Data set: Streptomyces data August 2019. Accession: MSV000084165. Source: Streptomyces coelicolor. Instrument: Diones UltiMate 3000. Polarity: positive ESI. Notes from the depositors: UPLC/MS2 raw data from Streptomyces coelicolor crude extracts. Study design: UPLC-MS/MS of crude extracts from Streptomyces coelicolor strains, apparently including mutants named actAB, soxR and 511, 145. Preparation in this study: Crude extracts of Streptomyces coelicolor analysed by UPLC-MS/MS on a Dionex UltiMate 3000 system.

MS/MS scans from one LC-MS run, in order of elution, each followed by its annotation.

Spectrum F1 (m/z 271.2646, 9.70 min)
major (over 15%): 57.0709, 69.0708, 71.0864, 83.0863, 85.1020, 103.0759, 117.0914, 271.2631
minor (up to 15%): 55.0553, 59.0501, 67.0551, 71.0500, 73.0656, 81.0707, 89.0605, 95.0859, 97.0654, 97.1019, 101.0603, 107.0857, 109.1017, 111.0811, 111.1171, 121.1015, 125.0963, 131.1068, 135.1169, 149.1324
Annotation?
Likely formula C17H34O2 ([M+H]+, ion C17H35O2+). Likely class: Fatty Acyls. Confidence 0.99.
Peaks:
- 55.0553 = C4H7+
- 57.0709 = C4H9+
- 59.0501 = C3H7O+
- 67.0551 = C5H7+
- 69.0708 = C5H9+
- 71.0500 = C4H7O+
- 71.0864 = C5H11+
- 73.0656 = C4H9O+
- 81.0707 = C6H9+
- 83.0863 = C6H11+
- 85.1020 = C6H13+
- 95.0859 = C7H11+
- 97.0654 = C6H9O+
- 97.1019 = C7H13+
- 101.0603 = C5H9O2+
- 103.0759 = C5H11O2+
- 107.0857 = C8H11+
- 109.1017 = C8H13+
- 111.0811 = C7H11O+
- 111.1171 = C8H15+
- 117.0914 = C6H13O2+
- 121.1015 = C9H13+
- 125.0963 = C8H13O+
- 131.1068 = C7H15O2+
- 135.1169 = C10H15+
- 149.1324 = C11H17+
- 271.2631 = C17H35O2+ (precursor)
Structure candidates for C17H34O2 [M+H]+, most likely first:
- Methyl hexadecanoate, CCCCCCCCCCCCCCCC(=O)OC, p=0.38
- something else, p=0.62

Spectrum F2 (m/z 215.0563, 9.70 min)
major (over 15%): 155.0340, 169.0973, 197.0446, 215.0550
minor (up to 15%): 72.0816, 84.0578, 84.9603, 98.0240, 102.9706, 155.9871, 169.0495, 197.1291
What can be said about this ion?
Likely formula C9H10O6 ([M+H]+, ion C9H11O6+). Confidence 0.96.
Peaks:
- 155.0340 = C7H7O4+ loss of C2H4O2
- 197.0446 = C9H9O5+ loss of H2O
- 215.0550 = C9H11O6+ (precursor)

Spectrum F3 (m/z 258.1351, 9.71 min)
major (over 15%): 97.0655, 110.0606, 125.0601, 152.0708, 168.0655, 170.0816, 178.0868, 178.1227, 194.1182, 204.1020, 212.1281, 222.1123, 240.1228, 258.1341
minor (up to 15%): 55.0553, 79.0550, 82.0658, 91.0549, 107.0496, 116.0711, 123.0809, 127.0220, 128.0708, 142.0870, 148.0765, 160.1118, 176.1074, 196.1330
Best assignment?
Likely formula C12H19NO5 ([M+H]+, ion C12H20NO5+). Confidence 0.95.
Peaks:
- 55.0553 = C4H7+
- 79.0550 = C6H7+
- 82.0658 = C5H8N+
- 91.0549 = C7H7+
- 97.0655 = C6H9O+
- 107.0496 = C7H7O+
- 110.0606 = C6H8NO+
- 116.0711 = C5H10NO2+
- 123.0809 = C8H11O+
- 125.0601 = C7H9O2+
- 128.0708 = C6H10NO2+
- 142.0870 = C7H12NO2+
- 148.0765 = C9H10NO+
- 152.0708 = C8H10NO2+
- 160.1118 = C11H14N+ loss of CH6O5
- 168.0655 = C8H10NO3+ loss of C4H10O2
- 170.0816 = C8H12NO3+ loss of C4H8O2
- 176.1074 = C11H14NO+ loss of CH6O4
- 178.0868 = C10H12NO2+ loss of C2H8O3
- 178.1227 = C11H16NO+ loss of CH4O4
- 194.1182 = C11H16NO2+ loss of CH2O2 + H2O
- 196.1330 = C11H18NO2+ loss of CH2O3
- 204.1020 = C12H14NO2+ loss of 3 H2O
- 212.1281 = C11H18NO3+ loss of CH2O2
- 222.1123 = C12H16NO3+ loss of 2 H2O
- 240.1228 = C12H18NO4+ loss of H2O
- 258.1341 = C12H20NO5+ (precursor)

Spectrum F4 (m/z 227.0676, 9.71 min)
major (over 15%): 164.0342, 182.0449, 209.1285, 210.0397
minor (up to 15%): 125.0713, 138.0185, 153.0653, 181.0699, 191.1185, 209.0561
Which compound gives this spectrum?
Likely formula C9H10N2O5 ([M+H]+, ion C9H11N2O5+). Likely class: Carboxylic acids and derivatives. Confidence 0.96.
Peaks:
- 125.0713 = C6H9N2O+
- 138.0185 = C6H4NO3+ loss of C3H7NO2
- 153.0653 = C7H9N2O2+ loss of C2H2O3
- 164.0342 = C8H6NO3+ loss of CH5NO2
- 182.0449 = C8H8NO4+ loss of CH3NO
- 210.0397 = C9H8NO5+ loss of NH3

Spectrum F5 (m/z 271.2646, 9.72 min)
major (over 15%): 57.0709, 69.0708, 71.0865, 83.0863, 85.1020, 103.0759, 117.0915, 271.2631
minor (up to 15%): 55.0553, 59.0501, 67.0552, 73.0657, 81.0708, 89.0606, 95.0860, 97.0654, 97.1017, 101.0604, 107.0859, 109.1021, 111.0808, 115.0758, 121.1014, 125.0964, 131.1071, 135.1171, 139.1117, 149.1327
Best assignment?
Likely formula C17H34O2 ([M+H]+, ion C17H35O2+). Likely class: Fatty Acyls. Confidence 0.99.
Peaks:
- 55.0553 = C4H7+
- 57.0709 = C4H9+
- 59.0501 = C3H7O+
- 67.0552 = C5H7+
- 69.0708 = C5H9+
- 71.0865 = C5H11+
- 73.0657 = C4H9O+
- 81.0708 = C6H9+
- 83.0863 = C6H11+
- 85.1020 = C6H13+
- 95.0860 = C7H11+
- 97.0654 = C6H9O+
- 97.1017 = C7H13+
- 101.0604 = C5H9O2+
- 103.0759 = C5H11O2+
- 107.0859 = C8H11+
- 109.1021 = C8H13+
- 111.0808 = C7H11O+
- 115.0758 = C6H11O2+
- 117.0915 = C6H13O2+
- 121.1014 = C9H13+
- 125.0964 = C8H13O+
- 131.1071 = C7H15O2+
- 135.1171 = C10H15+
- 139.1117 = C9H15O+
- 149.1327 = C11H17+
- 271.2631 = C17H35O2+ (precursor)
Structure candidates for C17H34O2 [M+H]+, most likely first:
- Methyl hexadecanoate, CCCCCCCCCCCCCCCC(=O)OC, p=0.38
- something else, p=0.62

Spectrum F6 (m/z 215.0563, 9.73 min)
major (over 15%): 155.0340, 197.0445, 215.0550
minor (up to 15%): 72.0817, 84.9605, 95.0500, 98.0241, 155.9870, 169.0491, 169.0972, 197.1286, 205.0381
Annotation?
Likely formula C9H10O6 ([M+H]+, ion C9H11O6+). Confidence 0.95.
Peaks:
- 155.0340 = C7H7O4+ loss of C2H4O2
- 197.0445 = C9H9O5+ loss of H2O
- 215.0550 = C9H11O6+ (precursor)

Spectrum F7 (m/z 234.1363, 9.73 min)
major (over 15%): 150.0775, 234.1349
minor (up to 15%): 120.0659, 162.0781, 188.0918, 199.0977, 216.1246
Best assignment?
Likely formula C11H15N5O ([M+H]+, ion C11H16N5O+). Likely class: Imidazopyrimidines. Confidence 0.98.
Peaks:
- 150.0775 = C6H8N5+ loss of C5H8O
- 216.1246 = C11H14N5+ loss of H2O
- 234.1349 = C11H16N5O+ (precursor)
Structure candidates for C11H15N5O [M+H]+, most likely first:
- 2-methyl-4-[(9-methylpurin-6-yl)amino]but-2-en-1-ol, CC(=CCNc1ncnc2c1ncn2C)CO, p=0.30
- 2-methyl-4-[(7-methylpurin-6-yl)amino]but-2-en-1-ol, CC(=CCNc1ncnc2ncn(C)c12)CO, p=0.04
- CC(=CCNc1ncn(C)c2ncnc1-2)CO (in silico), p=0.04
- CC(=CCN(C)c1ncnc2nc[nH]c12)CO (in silico), p=0.03
- something else, p=0.59

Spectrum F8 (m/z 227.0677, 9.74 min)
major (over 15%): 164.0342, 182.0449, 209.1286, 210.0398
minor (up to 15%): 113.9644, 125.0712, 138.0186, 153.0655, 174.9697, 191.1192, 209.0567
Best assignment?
Likely formula C9H10N2O5 ([M+H]+, ion C9H11N2O5+). Likely class: Carboxylic acids and derivatives. Confidence 0.96.
Peaks:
- 125.0712 = C6H9N2O+
- 138.0186 = C6H4NO3+ loss of C3H7NO2
- 153.0655 = C7H9N2O2+ loss of C2H2O3
- 164.0342 = C8H6NO3+ loss of CH5NO2
- 182.0449 = C8H8NO4+ loss of CH3NO
- 210.0398 = C9H8NO5+ loss of NH3

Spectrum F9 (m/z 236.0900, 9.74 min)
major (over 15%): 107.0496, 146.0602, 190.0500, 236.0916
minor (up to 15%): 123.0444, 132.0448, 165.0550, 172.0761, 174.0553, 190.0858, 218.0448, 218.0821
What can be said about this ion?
No annotation.

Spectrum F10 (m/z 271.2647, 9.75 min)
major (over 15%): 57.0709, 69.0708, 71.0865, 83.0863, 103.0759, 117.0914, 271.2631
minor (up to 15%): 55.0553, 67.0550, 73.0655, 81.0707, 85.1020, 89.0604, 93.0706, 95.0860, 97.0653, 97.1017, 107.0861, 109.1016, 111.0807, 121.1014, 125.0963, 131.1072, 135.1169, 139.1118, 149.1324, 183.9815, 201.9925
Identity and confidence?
Likely formula C17H34O2 ([M+H]+, ion C17H35O2+). Likely class: Fatty Acyls. Confidence 0.99.
Peaks:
- 55.0553 = C4H7+
- 57.0709 = C4H9+
- 67.0550 = C5H7+
- 69.0708 = C5H9+
- 71.0865 = C5H11+
- 73.0655 = C4H9O+
- 81.0707 = C6H9+
- 83.0863 = C6H11+
- 85.1020 = C6H13+
- 93.0706 = C7H9+
- 95.0860 = C7H11+
- 97.0653 = C6H9O+
- 97.1017 = C7H13+
- 103.0759 = C5H11O2+
- 107.0861 = C8H11+
- 109.1016 = C8H13+
- 111.0807 = C7H11O+
- 117.0914 = C6H13O2+
- 121.1014 = C9H13+
- 125.0963 = C8H13O+
- 131.1072 = C7H15O2+
- 135.1169 = C10H15+
- 139.1118 = C9H15O+
- 149.1324 = C11H17+
- 271.2631 = C17H35O2+ (precursor)
Structure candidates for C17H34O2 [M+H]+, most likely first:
- Methyl hexadecanoate, CCCCCCCCCCCCCCCC(=O)OC, p=0.38
- something else, p=0.62

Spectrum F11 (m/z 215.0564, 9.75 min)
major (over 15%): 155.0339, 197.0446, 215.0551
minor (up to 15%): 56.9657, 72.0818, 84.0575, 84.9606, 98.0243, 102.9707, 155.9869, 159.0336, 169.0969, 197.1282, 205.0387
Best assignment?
Likely formula C9H10O6 ([M+H]+, ion C9H11O6+). Confidence 0.94.
Peaks:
- 155.0339 = C7H7O4+ loss of C2H4O2
- 197.0446 = C9H9O5+ loss of H2O
- 215.0551 = C9H11O6+ (precursor)

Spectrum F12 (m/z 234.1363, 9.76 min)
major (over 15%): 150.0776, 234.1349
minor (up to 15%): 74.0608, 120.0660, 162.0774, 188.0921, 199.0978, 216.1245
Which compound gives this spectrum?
Likely formula C11H15N5O ([M+H]+, ion C11H16N5O+). Likely class: Imidazopyrimidines. Confidence 0.97.
Peaks:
- 150.0776 = C6H8N5+ loss of C5H8O
- 199.0978 = C11H11N4+ loss of H2O + NH3
- 216.1245 = C11H14N5+ loss of H2O
- 234.1349 = C11H16N5O+ (precursor)
Structure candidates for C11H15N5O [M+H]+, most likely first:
- 2-methyl-4-[(9-methylpurin-6-yl)amino]but-2-en-1-ol, CC(=CCNc1ncnc2c1ncn2C)CO, p=0.30
- 2-methyl-4-[(7-methylpurin-6-yl)amino]but-2-en-1-ol, CC(=CCNc1ncnc2ncn(C)c12)CO, p=0.04
- CC(=CCNc1ncn(C)c2ncnc1-2)CO (in silico), p=0.04
- CC(=CCN(C)c1ncnc2nc[nH]c12)CO (in silico), p=0.03
- something else, p=0.59
